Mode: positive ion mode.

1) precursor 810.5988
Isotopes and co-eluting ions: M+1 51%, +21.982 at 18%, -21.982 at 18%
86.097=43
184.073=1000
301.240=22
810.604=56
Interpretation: Fragments are those of a phosphatidylcholine. Mass fits PC 38:4, C46H84NO8P, as [M+H]+. tR 23.5 min. Collision energy 25.
Assigned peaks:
810.604 C46H85NO8P+ (precursor)
184.073 C5H15NO4P+
86.097 C5H12N+

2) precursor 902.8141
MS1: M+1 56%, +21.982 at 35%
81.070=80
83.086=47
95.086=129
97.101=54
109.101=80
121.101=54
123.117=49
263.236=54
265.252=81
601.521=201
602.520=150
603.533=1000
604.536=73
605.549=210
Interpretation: Level 3: TG 54:3 | C57H104O6 | [M+NH4]+. tR 23.6 min. Collision energy 25.
Assigned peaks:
605.549 C39H73O4+
601.521 C39H69O4+
123.117 C9H15+
121.101 C9H13+
109.101 C8H13+
97.101 C7H13+
95.086 C7H11+
83.086 C6H11+
81.070 C6H9+

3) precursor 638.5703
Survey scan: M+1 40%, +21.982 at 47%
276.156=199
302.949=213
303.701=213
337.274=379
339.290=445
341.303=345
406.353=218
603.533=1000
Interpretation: The ion is C39H76NO5+. Class: Glycerolipids. Estimated probability 1.00. tR 23.5 min. Collision energy 25.
Assigned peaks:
603.533 C39H71O4+ loss of H2O + NH3
406.353 C22H48NO5+
339.290 C21H39O3+
337.274 C21H37O3+

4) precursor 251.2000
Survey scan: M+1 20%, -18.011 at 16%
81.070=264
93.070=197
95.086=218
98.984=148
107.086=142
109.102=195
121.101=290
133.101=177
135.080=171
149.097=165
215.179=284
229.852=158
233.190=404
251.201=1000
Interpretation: The ion is C16H27O2+. Estimated probability 1.00. tR 23.6 min. Collision energy 25.
Assigned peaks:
251.201 C16H27O2+ (precursor)
233.190 C16H25O+ loss of H2O
149.097 C10H13O+
135.080 C9H11O+
133.101 C10H13+
121.101 C9H13+
109.102 C8H13+
107.086 C8H11+
95.086 C7H11+
93.070 C7H9+
81.070 C6H9+

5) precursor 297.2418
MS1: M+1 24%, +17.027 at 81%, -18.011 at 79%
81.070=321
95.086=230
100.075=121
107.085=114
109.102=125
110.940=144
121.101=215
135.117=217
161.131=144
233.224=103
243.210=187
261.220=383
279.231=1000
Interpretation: The ion is C18H33O3+. Estimated probability 1.00. tR 23.6 min. Collision energy 25.
Assigned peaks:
279.231 C18H31O2+ loss of H2O
135.117 C10H15+
121.101 C9H13+
109.102 C8H13+
107.085 C8H11+
95.086 C7H11+
81.070 C6H9+

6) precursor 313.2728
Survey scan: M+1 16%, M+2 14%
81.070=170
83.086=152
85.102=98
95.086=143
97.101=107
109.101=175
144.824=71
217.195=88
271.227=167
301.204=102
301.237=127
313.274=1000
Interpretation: The ion is C19H37O3+. May be an in-source fragment. Estimated probability 1.00. tR 23.5 min. Collision energy 25.
Assigned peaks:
313.274 C19H37O3+ (precursor)
271.227 C16H31O3+ loss of C3H6
217.195 C16H25+ loss of C3H12O3
109.101 C8H13+
97.101 C7H13+
95.086 C7H11+
85.102 C6H13+
83.086 C6H11+
81.070 C6H9+

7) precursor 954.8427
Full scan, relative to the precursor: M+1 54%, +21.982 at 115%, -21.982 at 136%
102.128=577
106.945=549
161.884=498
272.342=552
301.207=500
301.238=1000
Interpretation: No confident match or formula. tR 23.5 min. Collision energy 25.

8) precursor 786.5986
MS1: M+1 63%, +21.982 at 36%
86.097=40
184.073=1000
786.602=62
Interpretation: The ion is C44H85NO8P+. Class: Glycerophospholipids. Estimated probability 1.00. tR 23.5 min. Collision energy 25.
Assigned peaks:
786.602 C44H85NO8P+ (precursor)
184.073 C5H15NO4P+
86.097 C5H12N+

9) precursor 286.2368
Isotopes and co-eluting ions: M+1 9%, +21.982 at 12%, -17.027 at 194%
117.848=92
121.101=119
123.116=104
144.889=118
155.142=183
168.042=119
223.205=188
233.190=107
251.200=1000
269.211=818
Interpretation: C16H32NO3+; most likely C16H28O3 as [M+NH4]+. No structure assigned. Estimated probability 0.83. tR 23.6 min. Collision energy 25.
Assigned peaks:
269.211 C16H29O3+ loss of NH3
251.200 C16H27O2+ loss of H2O + NH3
233.190 C16H25O+ loss of 2 H2O + NH3
223.205 C15H27O+ loss of CH5NO2
123.116 C9H15+
121.101 C9H13+

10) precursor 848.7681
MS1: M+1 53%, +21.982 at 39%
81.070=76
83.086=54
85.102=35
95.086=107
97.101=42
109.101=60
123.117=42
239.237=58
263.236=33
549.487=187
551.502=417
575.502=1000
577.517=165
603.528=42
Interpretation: Level 3: TG 50:2 | C53H98O6 | [M+NH4]+. Only the total of carbons and double bonds is known. tR 23.6 min. Collision energy 25.
Assigned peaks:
575.502 C37H67O4+
551.502 C35H67O4+
549.487 C35H65O4+
239.237 C16H31O+
123.117 C9H15+
109.101 C8H13+
97.101 C7H13+
95.086 C7H11+
83.086 C6H11+
81.070 C6H9+

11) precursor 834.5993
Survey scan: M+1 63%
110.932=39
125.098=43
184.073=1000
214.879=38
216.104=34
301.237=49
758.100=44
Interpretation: phosphatidylcholine; PC 40:6; C48H84NO8P; [M+H]+. tR 23.6 min. Collision energy 25.
Assigned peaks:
301.237 C17H33O4+
184.073 C5H15NO4P+

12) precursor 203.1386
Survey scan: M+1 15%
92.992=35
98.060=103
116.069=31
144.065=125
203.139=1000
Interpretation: The ion is C9H19N2O3+. Estimated probability 0.99. tR 23.6 min. Collision energy 25.
Chance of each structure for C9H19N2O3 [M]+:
C[N+](C)(C)CC(=O)NCCCC(=O)O (in silico) 0.05
C[N+](C)(C)CCCC(=O)NCC(=O)O (in silico) 0.05
none of these 0.90
Assigned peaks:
203.139 C9H19N2O3+ (precursor)
144.065 C6H10NO3+ loss of C3H9N
98.060 C5H8NO+

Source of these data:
Mass spectrometer: Thermo Q Exactive Plus Orbitrap
Run details: method: positive mode, reversed phase C18; run type: pooled QC; chromatography: Reversed phase; ACQUITY UPLC CSH C18 (100 x 2.1mm,1.7um); material: Liver
Data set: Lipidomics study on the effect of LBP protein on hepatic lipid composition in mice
